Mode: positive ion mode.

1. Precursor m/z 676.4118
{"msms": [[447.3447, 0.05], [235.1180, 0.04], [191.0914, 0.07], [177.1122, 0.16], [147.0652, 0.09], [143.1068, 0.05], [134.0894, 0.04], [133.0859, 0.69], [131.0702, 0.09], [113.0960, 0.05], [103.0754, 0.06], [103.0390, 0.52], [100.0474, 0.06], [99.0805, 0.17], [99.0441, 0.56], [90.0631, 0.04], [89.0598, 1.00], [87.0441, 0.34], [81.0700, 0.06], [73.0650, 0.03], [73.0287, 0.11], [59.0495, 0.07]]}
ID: C30H62NO15+; most likely C30H58O15 as [M+NH4]+. No structure assigned. Estimated probability 0.99. It comes off at 2.9 min.
Peaks: 59.0495 = C3H7O+; 73.0287 = C3H5O2+; 81.0700 = C6H9+; 87.0441 = C4H7O2+; 89.0598 = C4H9O2+; 99.0441 = C5H7O2+; 99.0805 = C6H11O+; 103.0390 = C4H7O3+; 103.0754 = C5H11O2+; 113.0960 = C7H13O+; 131.0702 = C6H11O3+; 143.1068 = C8H15O2+; 147.0652 = C6H11O4+; 177.1122 = C8H17O4+; 191.0914 = C8H15O5+

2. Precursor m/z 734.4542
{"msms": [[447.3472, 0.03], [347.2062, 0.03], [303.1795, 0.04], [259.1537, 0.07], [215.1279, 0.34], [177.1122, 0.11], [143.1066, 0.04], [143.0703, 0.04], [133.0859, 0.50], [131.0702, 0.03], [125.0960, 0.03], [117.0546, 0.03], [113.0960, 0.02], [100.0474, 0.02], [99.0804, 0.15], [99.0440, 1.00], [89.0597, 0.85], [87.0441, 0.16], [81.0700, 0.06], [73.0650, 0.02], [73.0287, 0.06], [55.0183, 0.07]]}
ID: C33H68NO16+; most likely C33H64O16 as [M+NH4]+. No structure assigned. Estimated probability 0.96. It comes off at 2.9 min.
Peaks: 55.0183 = C3H3O+; 73.0287 = C3H5O2+; 81.0700 = C6H9+; 87.0441 = C4H7O2+; 89.0597 = C4H9O2+; 99.0440 = C5H7O2+; 99.0804 = C6H11O+; 177.1122 = C8H17O4+; 215.1279 = C11H19O4+; 259.1537 = C13H23O5+; 303.1795 = C15H27O6+

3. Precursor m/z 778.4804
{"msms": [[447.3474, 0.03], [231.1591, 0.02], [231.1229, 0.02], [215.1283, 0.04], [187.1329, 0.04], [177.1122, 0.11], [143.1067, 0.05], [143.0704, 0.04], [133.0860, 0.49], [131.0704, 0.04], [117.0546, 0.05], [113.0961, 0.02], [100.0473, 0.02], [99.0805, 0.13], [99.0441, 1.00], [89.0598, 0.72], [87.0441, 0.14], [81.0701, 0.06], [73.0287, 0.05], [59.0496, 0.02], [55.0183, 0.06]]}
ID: C35H72NO17+; most likely C35H68O17 as [M+NH4]+. No structure assigned. Estimated probability 0.98. It comes off at 3.0 min.
Peaks: 55.0183 = C3H3O+; 73.0287 = C3H5O2+; 81.0701 = C6H9+; 87.0441 = C4H7O2+; 89.0598 = C4H9O2+; 99.0441 = C5H7O2+; 99.0805 = C6H11O+; 117.0546 = C5H9O3+; 143.1067 = C8H15O2+; 177.1122 = C8H17O4+
Structure candidates for C35H68O17 [M+NH4]+, most likely first: C#CCOCCOCCOCCOCCOCCOCCOCCOCCOCCOCCOCCOCCOCCOCCOCCOCCO (0.16); none of these (0.84)

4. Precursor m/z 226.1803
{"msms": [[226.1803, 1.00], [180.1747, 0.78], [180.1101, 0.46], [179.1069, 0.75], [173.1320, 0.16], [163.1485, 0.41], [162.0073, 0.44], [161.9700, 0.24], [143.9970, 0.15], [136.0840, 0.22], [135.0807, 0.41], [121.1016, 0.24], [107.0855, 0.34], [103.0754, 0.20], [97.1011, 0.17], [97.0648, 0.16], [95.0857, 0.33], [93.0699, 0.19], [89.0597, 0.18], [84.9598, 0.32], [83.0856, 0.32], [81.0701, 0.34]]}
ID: The ion is C13H24NO2+. Estimated probability 1.00. It comes off at 3.0 min.
Peaks: 81.0701 = C6H9+; 83.0856 = C6H11+; 93.0699 = C7H9+; 95.0857 = C7H11+; 97.0648 = C6H9O+; 97.1011 = C7H13+; 103.0754 = C5H11O2+; 107.0855 = C8H11+; 121.1016 = C9H13+; 163.1485 = C12H19+ (loss of CH5NO2); 173.1320 = C13H17+ (loss of 2 H2O + NH3); 180.1747 = C12H22N+ (loss of CH2O2); 226.1803 = precursor

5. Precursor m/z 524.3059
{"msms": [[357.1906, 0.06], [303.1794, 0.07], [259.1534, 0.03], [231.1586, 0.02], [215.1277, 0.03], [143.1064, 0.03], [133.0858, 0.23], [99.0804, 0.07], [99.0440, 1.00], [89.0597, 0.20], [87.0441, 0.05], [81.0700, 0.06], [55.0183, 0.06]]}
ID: C24H46NO11+; most likely C24H42O11 as [M+NH4]+. No structure assigned. Class: Organooxygen compounds. Estimated probability 0.98. It comes off at 3.3 min.
Peaks: 55.0183 = C3H3O+; 81.0700 = C6H9+; 87.0441 = C4H7O2+; 89.0597 = C4H9O2+; 99.0440 = C5H7O2+; 99.0804 = C6H11O+; 303.1794 = C15H27O6+

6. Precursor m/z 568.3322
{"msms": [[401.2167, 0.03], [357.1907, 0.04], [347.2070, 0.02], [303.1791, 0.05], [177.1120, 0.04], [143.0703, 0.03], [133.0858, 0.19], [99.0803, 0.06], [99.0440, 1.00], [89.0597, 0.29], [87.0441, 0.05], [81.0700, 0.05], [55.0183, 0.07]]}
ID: C26H50NO12+; most likely C26H46O12 as [M+NH4]+. No structure assigned. Estimated probability 0.98. It comes off at 3.4 min.
Peaks: 55.0183 = C3H3O+; 81.0700 = C6H9+; 87.0441 = C4H7O2+; 89.0597 = C4H9O2+; 99.0440 = C5H7O2+; 99.0803 = C6H11O+; 177.1120 = C8H17O4+; 303.1791 = C15H27O6+

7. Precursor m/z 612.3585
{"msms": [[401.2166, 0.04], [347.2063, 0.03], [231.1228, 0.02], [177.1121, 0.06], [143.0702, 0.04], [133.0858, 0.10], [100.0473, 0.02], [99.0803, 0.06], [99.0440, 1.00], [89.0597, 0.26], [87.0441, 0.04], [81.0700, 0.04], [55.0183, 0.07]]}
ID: C28H54NO13+; most likely C28H50O13 as [M+NH4]+. No structure assigned. Class: Carboxylic acids and derivatives. Estimated probability 0.98. It comes off at 3.4 min.
Peaks: 55.0183 = C3H3O+; 89.0597 = C4H9O2+; 99.0440 = C5H7O2+; 99.0803 = C6H11O+; 143.0702 = C7H11O3+; 177.1121 = C8H17O4+

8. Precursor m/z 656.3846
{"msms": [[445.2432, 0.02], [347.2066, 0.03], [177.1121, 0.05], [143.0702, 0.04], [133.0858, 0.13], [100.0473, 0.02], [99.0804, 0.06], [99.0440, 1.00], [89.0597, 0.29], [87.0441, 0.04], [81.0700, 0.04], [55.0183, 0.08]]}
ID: C30H58NO14+; most likely C30H54O14 as [M+NH4]+. No structure assigned. Estimated probability 0.99. It comes off at 3.4 min.
Peaks: 55.0183 = C3H3O+; 81.0700 = C6H9+; 87.0441 = C4H7O2+; 89.0597 = C4H9O2+; 99.0440 = C5H7O2+; 99.0804 = C6H11O+; 143.0702 = C7H11O3+; 177.1121 = C8H17O4+

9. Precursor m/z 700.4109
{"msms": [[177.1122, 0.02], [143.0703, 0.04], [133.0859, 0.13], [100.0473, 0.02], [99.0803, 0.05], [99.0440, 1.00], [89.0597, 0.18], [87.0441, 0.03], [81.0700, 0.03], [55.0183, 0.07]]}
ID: C32H62NO15+; most likely C32H58O15 as [M+NH4]+. No structure assigned. Class: Carboxylic acids and derivatives. Estimated probability 0.99. It comes off at 3.4 min.
Peaks: 55.0183 = C3H3O+; 89.0597 = C4H9O2+; 99.0440 = C5H7O2+; 99.0803 = C6H11O+

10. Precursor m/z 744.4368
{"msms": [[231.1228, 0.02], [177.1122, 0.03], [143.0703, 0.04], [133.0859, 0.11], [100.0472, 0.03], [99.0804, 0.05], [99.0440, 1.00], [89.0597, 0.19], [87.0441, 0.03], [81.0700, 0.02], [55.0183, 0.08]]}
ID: C34H66NO16+; most likely C34H62O16 as [M+NH4]+. No structure assigned. Estimated probability 0.99. It comes off at 3.4 min.
Peaks: 55.0183 = C3H3O+; 89.0597 = C4H9O2+; 99.0440 = C5H7O2+; 99.0804 = C6H11O+

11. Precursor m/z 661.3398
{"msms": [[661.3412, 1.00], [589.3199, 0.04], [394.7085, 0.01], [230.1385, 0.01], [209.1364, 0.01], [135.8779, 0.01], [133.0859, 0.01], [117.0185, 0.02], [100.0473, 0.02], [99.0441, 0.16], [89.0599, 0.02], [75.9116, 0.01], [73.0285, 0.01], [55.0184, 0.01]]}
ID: C30H54NaO14+; most likely C30H54O14 as [M+Na]+. No structure assigned. Another ion of the same compound would help confirm this. Estimated probability 0.93. It comes off at 3.4 min.
Peaks: 55.0184 = C3H3O+; 73.0285 = C3H5O2+; 89.0599 = C4H9O2+; 99.0441 = C5H7O2+; 117.0185 = C4H5O4+; 661.3412 = precursor

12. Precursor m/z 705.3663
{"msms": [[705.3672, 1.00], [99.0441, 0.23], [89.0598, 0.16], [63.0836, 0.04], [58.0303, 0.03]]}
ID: C32H58NaO15+; most likely C32H58O15 as [M+Na]+. No structure assigned. Another ion of the same compound would help confirm this. Estimated probability 0.92. It comes off at 3.4 min.
Peaks: 89.0598 = C4H9O2+; 99.0441 = C5H7O2+; 705.3672 = precursor

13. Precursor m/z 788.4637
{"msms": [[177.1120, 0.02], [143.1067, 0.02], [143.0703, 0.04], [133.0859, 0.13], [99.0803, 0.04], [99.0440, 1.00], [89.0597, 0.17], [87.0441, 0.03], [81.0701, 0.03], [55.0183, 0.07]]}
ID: C36H70NO17+; most likely C36H66O17 as [M+NH4]+. No structure assigned. Estimated probability 0.95. It comes off at 3.4 min.
Peaks: 55.0183 = C3H3O+; 89.0597 = C4H9O2+; 99.0440 = C5H7O2+; 143.0703 = C7H11O3+

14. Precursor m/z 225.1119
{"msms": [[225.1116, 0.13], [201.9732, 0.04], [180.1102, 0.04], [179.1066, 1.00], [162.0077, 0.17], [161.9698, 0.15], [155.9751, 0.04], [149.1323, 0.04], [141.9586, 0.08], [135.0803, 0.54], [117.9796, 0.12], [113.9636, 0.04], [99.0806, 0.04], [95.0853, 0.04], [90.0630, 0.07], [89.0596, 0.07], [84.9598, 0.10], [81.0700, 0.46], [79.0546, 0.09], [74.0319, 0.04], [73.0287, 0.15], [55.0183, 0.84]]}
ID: The ion is C12H17O4+. Estimated probability 0.98. It comes off at 3.8 min.
Peaks: 55.0183 = C3H3O+; 73.0287 = C3H5O2+; 79.0546 = C6H7+; 81.0700 = C6H9+; 89.0596 = C4H9O2+; 135.0803 = C9H11O+ (loss of C3H6O3); 179.1066 = C11H15O2+ (loss of CH2O2); 225.1116 = precursor

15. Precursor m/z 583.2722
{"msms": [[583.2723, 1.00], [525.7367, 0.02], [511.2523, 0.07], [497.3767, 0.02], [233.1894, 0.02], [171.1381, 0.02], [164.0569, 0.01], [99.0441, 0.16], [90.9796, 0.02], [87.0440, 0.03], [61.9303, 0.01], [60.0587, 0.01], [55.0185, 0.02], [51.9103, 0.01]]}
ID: C27H44NaO12+; most likely C27H44O12 as [M+Na]+. No structure assigned. Class: Carboxylic acids and derivatives. Estimated probability 0.93. It comes off at 4.1 min.
Peaks: 55.0185 = C3H3O+; 87.0440 = C4H7O2+; 90.9796 = C3NaO2+; 99.0441 = C5H7O2+; 171.1381 = C10H19O2+; 233.1894 = C16H25O+; 583.2723 = precursor
Structure candidates for C27H44O12 [M+Na]+, most likely first: C=CC(=O)OCCOCCOCC(CC)(COCCOCCOC(=O)C=C)COCCOCCOC(=O)C=C (0.45); C=CC(=O)OCCOC(C)OCC(CC)(COC(C)OCCOC(=O)C=C)COC(C)OCCOC(=O)C=C (0.04); C=CC(=O)OCCOC(C)COC(CC)(OCC(C)OCCOC(=O)C=C)OCC(C)OCCOC(=O)C=C (0.03); none of these (0.48)

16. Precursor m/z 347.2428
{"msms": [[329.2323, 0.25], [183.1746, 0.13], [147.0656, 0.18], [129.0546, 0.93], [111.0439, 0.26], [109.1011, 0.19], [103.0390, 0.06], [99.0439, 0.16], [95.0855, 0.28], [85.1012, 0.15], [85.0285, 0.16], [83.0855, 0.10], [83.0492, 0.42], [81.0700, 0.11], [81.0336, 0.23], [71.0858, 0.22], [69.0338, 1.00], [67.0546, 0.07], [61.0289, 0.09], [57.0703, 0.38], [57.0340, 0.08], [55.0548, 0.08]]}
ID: C18H35O6+; most likely C18H34O6 as [M+H]+. No structure assigned. Estimated probability 0.82. It comes off at 4.1 min.
Peaks: 55.0548 = C4H7+; 57.0340 = C3H5O+; 57.0703 = C4H9+; 61.0289 = C2H5O2+; 67.0546 = C5H7+; 69.0338 = C4H5O+; 71.0858 = C5H11+; 81.0336 = C5H5O+; 81.0700 = C6H9+; 83.0492 = C5H7O+; 83.0855 = C6H11+; 85.0285 = C4H5O2+; 85.1012 = C6H13+; 95.0855 = C7H11+; 99.0439 = C5H7O2+; 103.0390 = C4H7O3+; 109.1011 = C8H13+; 111.0439 = C6H7O2+; 129.0546 = C6H9O3+; 147.0656 = C6H11O4+; 183.1746 = C12H23O+; 329.2323 = C18H33O5+ (loss of H2O)
Structure candidates, most likely first: Sorbitan monolaurate, CCCCCCCCCCCC(=O)OCC(O)C1OCC(O)C1O as [M+H]+ (0.43); CCCCCCCCCCCC(=O)OC(CO)C1OCC(O)C1O as [M+H]+ (0.09); CCCCCCCCCCCC(=O)OC(CO)C(O)C(O)C(O)CO as [M+H-H2O]+ (0.08); (3,4,5-trihydroxyoxan-2-yl)methyl dodecanoate, CCCCCCCCCCCC(=O)OCC1OCC(O)C(O)C1O as [M+H]+ (0.05); [(2R,3R,4R,5S)-2,3,4,5,6-pentahydroxyhexyl] dodecanoate, CCCCCCCCCCCC(=O)OCC(O)C(O)C(O)C(O)CO as [M+H-H2O]+ (0.05); none of these (0.30)

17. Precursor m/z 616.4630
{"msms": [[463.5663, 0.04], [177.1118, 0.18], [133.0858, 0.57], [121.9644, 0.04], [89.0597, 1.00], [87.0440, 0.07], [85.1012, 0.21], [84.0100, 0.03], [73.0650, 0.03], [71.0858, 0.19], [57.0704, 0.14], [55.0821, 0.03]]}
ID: C30H66NO11+; most likely C30H62O11 as [M+NH4]+. No structure assigned. Class: Organooxygen compounds. Estimated probability 0.97. It comes off at 4.4 min.
Peaks: 57.0704 = C4H9+; 71.0858 = C5H11+; 85.1012 = C6H13+; 87.0440 = C4H7O2+; 89.0597 = C4H9O2+; 177.1118 = C8H17O4+
Structure candidates for C30H62O11 [M+NH4]+, most likely first: CCCCCCCCCCOCCOCCOCCOCCOCCOCCOCCOCCOCCOCCO (0.46); none of these (0.54)

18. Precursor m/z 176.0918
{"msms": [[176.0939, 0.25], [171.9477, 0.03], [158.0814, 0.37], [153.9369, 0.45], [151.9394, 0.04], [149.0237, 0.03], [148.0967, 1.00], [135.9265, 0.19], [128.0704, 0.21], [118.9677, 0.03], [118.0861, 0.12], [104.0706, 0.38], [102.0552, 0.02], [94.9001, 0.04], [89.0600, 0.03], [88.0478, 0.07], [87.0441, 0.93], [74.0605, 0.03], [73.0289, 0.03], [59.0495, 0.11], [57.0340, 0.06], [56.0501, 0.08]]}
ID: The ion is C7H14NO4+. Estimated probability 0.95. It comes off at 4.6 min.
Peaks: 56.0501 = C3H6N+; 57.0340 = C3H5O+; 59.0495 = C3H7O+; 87.0441 = C4H7O2+ (loss of C3H7NO2); 104.0706 = C4H10NO2+ (loss of C3H4O2); 118.0861 = C5H12NO2+ (loss of C2H2O2); 128.0704 = C6H10NO2+ (loss of CH4O2); 148.0967 = C6H14NO3+ (loss of CO); 158.0814 = C7H12NO3+ (loss of H2O)

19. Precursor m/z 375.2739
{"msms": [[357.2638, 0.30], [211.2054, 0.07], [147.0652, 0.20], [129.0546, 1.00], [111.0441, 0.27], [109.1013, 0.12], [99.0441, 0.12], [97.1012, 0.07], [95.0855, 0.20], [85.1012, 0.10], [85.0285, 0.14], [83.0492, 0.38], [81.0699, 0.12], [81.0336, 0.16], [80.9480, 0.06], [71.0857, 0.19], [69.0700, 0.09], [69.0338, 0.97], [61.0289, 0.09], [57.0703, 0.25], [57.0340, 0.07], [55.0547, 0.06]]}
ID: The ion is C20H39O6+. Class: Fatty Acyls. Estimated probability 1.00. It comes off at 4.6 min.
Peaks: 55.0547 = C4H7+; 57.0340 = C3H5O+; 57.0703 = C4H9+; 61.0289 = C2H5O2+; 69.0338 = C4H5O+; 69.0700 = C5H9+; 71.0857 = C5H11+; 81.0336 = C5H5O+; 81.0699 = C6H9+; 83.0492 = C5H7O+; 85.0285 = C4H5O2+; 85.1012 = C6H13+; 95.0855 = C7H11+; 97.1012 = C7H13+; 99.0441 = C5H7O2+; 109.1013 = C8H13+; 111.0441 = C6H7O2+; 129.0546 = C6H9O3+; 147.0652 = C6H11O4+; 211.2054 = C14H27O+; 357.2638 = C20H37O5+ (loss of H2O)

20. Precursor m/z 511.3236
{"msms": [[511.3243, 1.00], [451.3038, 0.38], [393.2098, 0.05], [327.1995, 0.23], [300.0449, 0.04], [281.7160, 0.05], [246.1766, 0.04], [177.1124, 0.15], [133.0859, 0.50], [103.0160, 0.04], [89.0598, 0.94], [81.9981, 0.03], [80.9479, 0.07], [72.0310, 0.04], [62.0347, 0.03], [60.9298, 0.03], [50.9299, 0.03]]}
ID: C26H48NaO8+; most likely C26H48O8 as [M+Na]+. No structure assigned. Estimated probability 0.92. It comes off at 4.8 min.
Peaks: 89.0598 = C4H9O2+; 103.0160 = C5H4NaO+; 177.1124 = C8H17O4+; 451.3038 = C24H44NaO6+ (loss of C2H4O2); 511.3243 = precursor

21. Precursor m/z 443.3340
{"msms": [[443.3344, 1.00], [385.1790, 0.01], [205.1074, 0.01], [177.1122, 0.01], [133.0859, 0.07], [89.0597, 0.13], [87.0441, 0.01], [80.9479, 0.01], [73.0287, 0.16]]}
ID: C23H48NaO6+; most likely C23H48O6 as [M+Na]+. No structure assigned. Class: Organooxygen compounds. Another ion of the same compound would help confirm this. Estimated probability 0.90. It comes off at 5.0 min.
Peaks: 73.0287 = C3H5O2+; 87.0441 = C4H7O2+; 205.1074 = C9H17O5+; 443.3344 = precursor

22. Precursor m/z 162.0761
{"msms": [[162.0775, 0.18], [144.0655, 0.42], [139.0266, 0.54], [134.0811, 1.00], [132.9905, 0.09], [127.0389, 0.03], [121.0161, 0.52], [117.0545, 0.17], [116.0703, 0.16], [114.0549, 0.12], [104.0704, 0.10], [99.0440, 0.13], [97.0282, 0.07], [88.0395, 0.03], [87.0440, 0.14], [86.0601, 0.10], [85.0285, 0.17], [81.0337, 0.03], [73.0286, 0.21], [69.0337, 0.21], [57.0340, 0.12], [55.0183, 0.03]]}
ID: The ion is C6H12NO4+. Estimated probability 0.97. It comes off at 5.4 min.
Peaks: 57.0340 = C3H5O+; 69.0337 = C4H5O+ (loss of C2H7NO3); 73.0286 = C3H5O2+ (loss of C3H7NO2); 85.0285 = C4H5O2+ (loss of C2H7NO2); 86.0601 = C4H8NO+ (loss of C2H4O3); 87.0440 = C4H7O2+ (loss of C2H5NO2); 97.0282 = C5H5O2+ (loss of CH7NO2); 99.0440 = C5H7O2+ (loss of CH5NO2); 104.0704 = C4H10NO2+ (loss of C2H2O2); 114.0549 = C5H8NO2+ (loss of CH4O2); 116.0703 = C5H10NO2+ (loss of CH2O2); 117.0545 = C5H9O3+ (loss of CH3NO); 134.0811 = C5H12NO3+ (loss of CO); 144.0655 = C6H10NO3+ (loss of H2O); 162.0775 = precursor

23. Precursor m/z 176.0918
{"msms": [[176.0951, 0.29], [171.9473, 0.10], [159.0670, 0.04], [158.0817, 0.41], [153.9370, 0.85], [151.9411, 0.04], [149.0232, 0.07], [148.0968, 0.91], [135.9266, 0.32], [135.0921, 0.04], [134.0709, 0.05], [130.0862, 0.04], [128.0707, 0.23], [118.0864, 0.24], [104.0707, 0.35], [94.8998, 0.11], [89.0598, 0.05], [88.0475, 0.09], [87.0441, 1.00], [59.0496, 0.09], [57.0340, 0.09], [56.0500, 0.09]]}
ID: The ion is C7H14NO4+. Estimated probability 0.95. It comes off at 5.6 min.
Peaks: 56.0500 = C3H6N+; 57.0340 = C3H5O+; 59.0496 = C3H7O+; 87.0441 = C4H7O2+ (loss of C3H7NO2); 89.0598 = C4H9O2+ (loss of C3H5NO2); 104.0707 = C4H10NO2+ (loss of C3H4O2); 118.0864 = C5H12NO2+ (loss of C2H2O2); 128.0707 = C6H10NO2+ (loss of CH4O2); 130.0862 = C6H12NO2+ (loss of CH2O2); 148.0968 = C6H14NO3+ (loss of CO); 158.0817 = C7H12NO3+ (loss of H2O)

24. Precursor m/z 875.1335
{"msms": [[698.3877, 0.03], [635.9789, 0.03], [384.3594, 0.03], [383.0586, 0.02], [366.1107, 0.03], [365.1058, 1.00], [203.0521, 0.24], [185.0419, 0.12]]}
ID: No annotation. It comes off at 6.0 min.

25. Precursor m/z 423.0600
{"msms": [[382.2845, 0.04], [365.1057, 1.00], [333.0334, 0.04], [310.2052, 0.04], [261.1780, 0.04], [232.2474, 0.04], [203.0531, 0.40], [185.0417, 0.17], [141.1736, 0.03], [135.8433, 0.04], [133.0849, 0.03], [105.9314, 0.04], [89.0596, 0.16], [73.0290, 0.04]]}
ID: Unassigned. It comes off at 6.4 min.

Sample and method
Source given for the study: environmental samples
Instrument: Q Exactive
Preparation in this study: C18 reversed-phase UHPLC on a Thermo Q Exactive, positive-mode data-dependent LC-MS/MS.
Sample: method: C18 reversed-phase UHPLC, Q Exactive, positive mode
Project: EMP 500 Metabolomics
Accession: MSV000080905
